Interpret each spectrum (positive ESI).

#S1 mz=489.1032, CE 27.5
(271.060,1000) = C15H11O5+
(153.018,44) = C7H5O4+
(85.029,41) = C4H5O2+
Annotation: Best ion formula, uncertain: C23H21O12+.

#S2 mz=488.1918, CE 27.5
(488.185,85)
(470.181,1000) = C25H28NO8+ loss of H2O
(382.165,172) = C22H24NO5+
(319.104,60)
(232.097,193) = C13H14NO3+
(231.089,70)
(202.086,429) = C12H12NO2+
(178.086,311) = C10H12NO2+
(177.079,457) = C10H11NO2+•
(176.070,56) = C10H10NO2+
(175.076,120) = C11H11O2+
(163.063,52)
(162.055,258) = C9H8NO2+
(151.075,382) = C9H11O2+
(143.049,219) = C10H7O+
(137.060,129) = C8H9O2+
(115.055,58) = C9H7+
(91.055,79) = C7H7+
Annotation: Composition C25H30NO9+; not identified further.

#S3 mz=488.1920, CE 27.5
(488.192,114) = C25H30NO9+ precursor
(326.139,1000) = C19H20NO4+
(310.107,197) = C18H16NO4+
(188.071,292) = C11H10NO2+
(156.044,136) = C10H6NO+
(128.050,66) = C9H6N+
Annotation: Likely formula C25H29NO9 ([M+H]+, ion C25H30NO9+). Class: Organooxygen compounds.
Ranked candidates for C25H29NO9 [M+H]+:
  COc1ccc(Cc2nccc3cc(OC)c(OC4OC(CO)C(O)C(O)C4O)cc23)cc1OC (in silico): 0.19
  other: 0.81

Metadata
Study organism: Erythrina variegata
Instrument: Q Exactive
Title: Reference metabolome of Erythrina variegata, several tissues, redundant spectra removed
